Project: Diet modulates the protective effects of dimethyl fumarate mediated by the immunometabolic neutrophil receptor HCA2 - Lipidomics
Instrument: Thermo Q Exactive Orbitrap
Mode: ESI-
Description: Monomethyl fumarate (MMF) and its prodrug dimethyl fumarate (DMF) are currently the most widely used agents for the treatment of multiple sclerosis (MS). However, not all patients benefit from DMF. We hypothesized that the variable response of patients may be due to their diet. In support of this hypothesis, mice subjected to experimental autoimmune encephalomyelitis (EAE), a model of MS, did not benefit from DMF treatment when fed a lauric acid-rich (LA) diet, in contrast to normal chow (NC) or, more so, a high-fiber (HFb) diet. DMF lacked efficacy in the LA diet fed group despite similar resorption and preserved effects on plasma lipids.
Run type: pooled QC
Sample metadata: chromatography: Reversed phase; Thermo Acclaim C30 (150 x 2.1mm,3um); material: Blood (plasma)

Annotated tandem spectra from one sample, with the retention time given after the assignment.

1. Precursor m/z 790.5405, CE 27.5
1) 91.976; 301
2) 140.014; 58
3) 148.017; 35
4) 196.040; 38
5) 255.234; 51 C16H31O2-
6) 259.243; 88 C19H31-
7) 266.724; 43
8) 267.235; 66 C17H31O2-
9) 281.249; 354 C18H33O2-
10) 285.259; 93 C21H33-
11) 303.233; 999 C20H31O2-
12) 329.249; 460 C22H33O2-
13) 418.276; 56
14) 436.283; 153 C21H43NO6P-
15) 770.636; 45
Identity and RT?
C45H77NO8P-; most likely C45H78NO8P as [M-H]-. No structure assigned. Class: Glycerophospholipids. Retention time: 10.2 min.

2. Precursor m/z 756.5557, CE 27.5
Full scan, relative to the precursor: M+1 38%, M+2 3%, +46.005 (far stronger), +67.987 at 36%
1) 75.903; 35
2) 91.974; 163
3) 241.083; 38
4) 267.233; 50 C17H31O2-
5) 267.890; 44
6) 269.249; 165 C17H33O2-
7) 279.233; 999 C18H31O2-
8) 281.249; 146 C18H33O2-
9) 631.847; 54
What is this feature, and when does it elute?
Ion formula C42H79NO8P-; adduct and structure open. Class: Glycerophospholipids. Retention time: 9.9 min.

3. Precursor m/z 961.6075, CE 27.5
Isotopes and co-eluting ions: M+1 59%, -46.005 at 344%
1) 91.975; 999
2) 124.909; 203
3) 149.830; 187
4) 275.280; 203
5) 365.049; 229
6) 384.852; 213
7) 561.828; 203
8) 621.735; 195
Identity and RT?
Ion formula C57H85O12-; adduct and structure open. Class: Benzene and substituted derivatives. This ion alone may not settle the call. Retention time: 5.4 min.

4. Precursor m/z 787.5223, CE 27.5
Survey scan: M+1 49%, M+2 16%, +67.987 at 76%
1) 91.121; 39
2) 91.973; 84
3) 112.987; 999 C2H2NaO4-
4) 119.055; 41
5) 218.132; 37
6) 380.953; 56
7) 381.011; 45
8) 472.092; 44
9) 578.944; 41
10) 659.516; 94
11) 757.989; 46
Annotation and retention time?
Ion formula C39H77N2NaO10P-; adduct and structure open. This ion alone may not settle the call. Retention time: 7.0 min.

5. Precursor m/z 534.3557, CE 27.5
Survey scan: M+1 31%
1) 78.959; 19
2) 91.975; 44
3) 168.044; 16
4) 224.070; 92 C7H15NO5P-
5) 242.081; 21
6) 309.280; 999 C20H37O2-
7) 534.358; 52 C27H53NO7P- (precursor)
What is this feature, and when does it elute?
Ion formula C27H53NO7P-; adduct and structure open. Retention time: 4.1 min.

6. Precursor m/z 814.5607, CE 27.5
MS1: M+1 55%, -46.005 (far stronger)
1) 91.973; 264
2) 154.025; 103
3) 227.160; 108
4) 255.233; 382 C16H31O2-
5) 291.234; 999 C19H31O2-
6) 494.353; 123 C28H48NO6-
7) 553.632; 118
8) 592.181; 121
9) 638.406; 116 C31H61NO10P- (loss of C13H20)
Identity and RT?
Ion formula C44H81NO10P-; adduct and structure open. Class: Glycerophospholipids. Retention time: 9.4 min.

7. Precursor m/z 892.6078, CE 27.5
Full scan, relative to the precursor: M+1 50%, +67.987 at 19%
1) 91.976; 469
2) 102.899; 120
3) 195.169; 123
4) 224.069; 127 C7H15NO5P-
5) 229.197; 138 C17H25-
6) 283.238; 212
7) 283.268; 977
8) 327.233; 999
9) 508.343; 210
10) 519.547; 131
11) 659.512; 146
12) 818.571; 152 C47H81NO8P- (loss of C3H6O2)
Identity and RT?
phosphatidylcholine; PC 18:0_22:6; C48H84NO8P; [M+CH3COO]-. Retention time: 10.3 min.

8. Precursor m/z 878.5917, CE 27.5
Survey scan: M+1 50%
1) 91.975; 172
2) 94.926; 47
3) 152.862; 38
4) 168.045; 79 C4H11NO4P-
5) 184.019; 37
6) 224.070; 65 C7H15NO5P-
7) 255.234; 142 C16H31O2-
8) 281.249; 807 C18H33O2-
9) 283.242; 54 C21H31-
10) 285.259; 305 C21H33-
11) 299.243; 44
12) 303.233; 227 C20H31O2-
13) 307.264; 118 C20H35O2-
14) 329.249; 999 C22H33O2-
15) 355.265; 216
16) 505.613; 47
17) 506.324; 128 C25H49NO7P-
18) 514.030; 40
19) 532.344; 43 C27H51NO7P-
Identity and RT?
C49H85NO10P-; most likely C48H84NO8P as [M+HCOO]-. No structure assigned. Class: Glycerophospholipids. Retention time: 9.6 min.
